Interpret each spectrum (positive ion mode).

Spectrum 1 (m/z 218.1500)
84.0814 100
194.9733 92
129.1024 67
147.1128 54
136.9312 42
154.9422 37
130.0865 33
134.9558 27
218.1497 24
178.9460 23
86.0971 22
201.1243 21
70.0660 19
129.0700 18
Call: Ion formula C9H20N3O3+; adduct and structure open. RT 903 s.
Peak assignments: 70.0660 = C4H8N+; 84.0814 = C5H10N+; 86.0971 = C5H12N+; 129.1024 = C6H13N2O+ (C3H7NO2 lost); 130.0865 = C6H12NO2+ (C3H8N2O lost); 147.1128 = C6H15N2O2+ (C3H5NO lost); 201.1243 = C9H17N2O3+ (NH3 lost); 218.1497 = C9H20N3O3+ precursor

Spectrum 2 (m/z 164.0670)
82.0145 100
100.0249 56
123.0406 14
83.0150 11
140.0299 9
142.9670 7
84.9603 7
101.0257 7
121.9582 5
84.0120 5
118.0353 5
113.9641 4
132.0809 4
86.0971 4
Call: Not annotated. RT 907 s.

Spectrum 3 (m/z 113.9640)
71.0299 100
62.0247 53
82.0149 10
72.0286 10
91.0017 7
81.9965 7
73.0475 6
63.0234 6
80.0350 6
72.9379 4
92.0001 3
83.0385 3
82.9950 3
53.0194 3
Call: Unknown. RT 908 s.

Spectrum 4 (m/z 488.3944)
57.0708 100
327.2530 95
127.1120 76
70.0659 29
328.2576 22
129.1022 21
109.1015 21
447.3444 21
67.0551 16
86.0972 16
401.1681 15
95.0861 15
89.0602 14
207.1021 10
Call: Ion formula C27H54NO6+; adduct and structure open. RT 912 s.
Peak assignments: 57.0708 = C4H9+; 67.0551 = C5H7+; 95.0861 = C7H11+; 109.1015 = C8H13+; 127.1120 = C8H15O+; 207.1021 = C12H15O3+; 327.2530 = C19H35O4+

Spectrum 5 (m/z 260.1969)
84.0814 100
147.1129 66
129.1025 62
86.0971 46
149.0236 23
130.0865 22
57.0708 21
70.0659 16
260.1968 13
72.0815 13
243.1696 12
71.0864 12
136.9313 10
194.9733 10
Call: Likely formula C12H25N3O3 ([M+H]+, ion C12H26N3O3+). Likely class: Carboxylic acids and derivatives. RT 924 s.
Peak assignments: 57.0708 = C4H9+; 70.0659 = C4H8N+; 71.0864 = C5H11+; 72.0815 = C4H10N+; 84.0814 = C5H10N+; 86.0971 = C5H12N+; 129.1025 = C6H13N2O+; 130.0865 = C6H12NO2+; 147.1129 = C6H15N2O2+; 260.1968 = C12H26N3O3+ precursor

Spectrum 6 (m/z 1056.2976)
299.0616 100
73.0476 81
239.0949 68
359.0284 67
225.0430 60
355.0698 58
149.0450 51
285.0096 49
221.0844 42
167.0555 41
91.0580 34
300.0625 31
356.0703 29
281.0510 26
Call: Unassigned. RT 935 s.

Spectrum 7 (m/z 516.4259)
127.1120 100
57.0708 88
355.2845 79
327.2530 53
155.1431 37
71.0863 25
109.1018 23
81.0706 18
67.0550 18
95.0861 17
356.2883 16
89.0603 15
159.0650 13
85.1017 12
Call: Likely formula C29H54O6 ([M+NH4]+, ion C29H58NO6+). Likely class: Glycerolipids. RT 946 s.
Peak assignments: 57.0708 = C4H9+; 67.0550 = C5H7+; 71.0863 = C5H11+; 81.0706 = C6H9+; 85.1017 = C6H13+; 95.0861 = C7H11+; 109.1018 = C8H13+; 127.1120 = C8H15O+; 155.1431 = C10H19O+; 159.0650 = C7H11O4+; 327.2530 = C19H35O4+; 355.2845 = C21H39O4+

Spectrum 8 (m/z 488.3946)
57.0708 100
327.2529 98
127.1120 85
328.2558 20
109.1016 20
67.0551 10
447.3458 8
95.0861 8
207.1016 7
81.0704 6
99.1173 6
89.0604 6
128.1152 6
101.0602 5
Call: Best ion formula, uncertain: C27H54NO6+. RT 947 s.
Peak assignments: 57.0708 = C4H9+; 67.0551 = C5H7+; 81.0704 = C6H9+; 95.0861 = C7H11+; 99.1173 = C7H15+; 101.0602 = C5H9O2+; 109.1016 = C8H13+; 127.1120 = C8H15O+; 207.1016 = C12H15O3+; 327.2529 = C19H35O4+

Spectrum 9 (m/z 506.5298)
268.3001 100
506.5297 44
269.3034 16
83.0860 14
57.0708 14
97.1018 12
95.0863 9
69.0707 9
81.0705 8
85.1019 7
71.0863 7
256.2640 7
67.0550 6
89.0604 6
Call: Ion formula C34H68NO+; adduct and structure open. Likely class: Fatty Acyls. RT 950 s.
Peak assignments: 57.0708 = C4H9+; 67.0550 = C5H7+; 69.0707 = C5H9+; 71.0863 = C5H11+; 81.0705 = C6H9+; 83.0860 = C6H11+; 85.1019 = C6H13+; 95.0863 = C7H11+; 97.1018 = C7H13+; 256.2640 = C16H34NO+; 268.3001 = C18H38N+; 506.5297 = C34H68NO+ precursor

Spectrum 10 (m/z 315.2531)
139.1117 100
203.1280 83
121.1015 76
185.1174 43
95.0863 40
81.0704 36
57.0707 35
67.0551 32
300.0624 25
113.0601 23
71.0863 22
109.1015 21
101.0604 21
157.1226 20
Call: Tentative: Dibutyl sebacate (C18H34O4, [M+H]+), CCCCOC(=O)CCCCCCCCC(=O)OCCCC, or a close isomer. (Lipids and lipid-like molecules / Fatty Acyls). RT 952 s.
Peak assignments: 57.0707 = C4H9+; 67.0551 = C5H7+; 81.0704 = C6H9+; 95.0863 = C7H11+; 101.0604 = C5H9O2+; 109.1015 = C8H13+; 121.1015 = C9H13+; 139.1117 = C9H15O+; 157.1226 = C9H17O2+; 185.1174 = C10H17O3+; 203.1280 = C10H19O4+

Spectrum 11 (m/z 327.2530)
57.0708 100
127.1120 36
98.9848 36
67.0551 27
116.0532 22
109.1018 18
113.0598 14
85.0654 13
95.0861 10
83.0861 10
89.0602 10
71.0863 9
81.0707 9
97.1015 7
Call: Ion formula C19H35O4+; adduct and structure open. Possibly formed in the source. RT 955 s.
Peak assignments: 57.0708 = C4H9+; 67.0551 = C5H7+; 71.0863 = C5H11+; 81.0707 = C6H9+; 83.0861 = C6H11+; 85.0654 = C5H9O+; 95.0861 = C7H11+; 97.1015 = C7H13+; 109.1018 = C8H13+; 113.0598 = C6H9O2+; 127.1120 = C8H15O+

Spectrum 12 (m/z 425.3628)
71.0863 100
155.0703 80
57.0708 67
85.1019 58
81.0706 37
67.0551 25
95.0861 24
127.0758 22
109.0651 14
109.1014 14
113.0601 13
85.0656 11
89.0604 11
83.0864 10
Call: Likely formula C26H48O4 ([M+H]+, ion C26H49O4+). RT 956 s.
Candidates for C26H48O4 [M+H]+, with the chance of each: DINCH, CC(C)CCCCCCOC(=O)C1CCCCC1C(=O)OCCCCCCC(C)C (20%); CC(C)CCCCCCCCCCCCCCCOC(=O)C1CCCCC1C(=O)O (10%); something else (70%)
Peak assignments: 57.0708 = C4H9+; 67.0551 = C5H7+; 71.0863 = C5H11+; 81.0706 = C6H9+; 83.0864 = C6H11+; 85.0656 = C5H9O+; 85.1019 = C6H13+; 95.0861 = C7H11+; 109.0651 = C7H9O+; 109.1014 = C8H13+; 113.0601 = C6H9O2+; 127.0758 = C7H11O2+; 155.0703 = C8H11O3+

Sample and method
Sample origin: Streptomyces nojiriensis
Instrument: Q Exactive HF
Genotype: wild type
Strain: JCM 3382
Material: culture extract
Genome: CP071139
Project: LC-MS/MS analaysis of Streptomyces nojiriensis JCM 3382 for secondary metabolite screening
Tags: Streptomyces nojiriensis JCM 3382, antibiotics, nojirimycin, biosynthetic gene cluster, secondary metabolism, comparative genomics
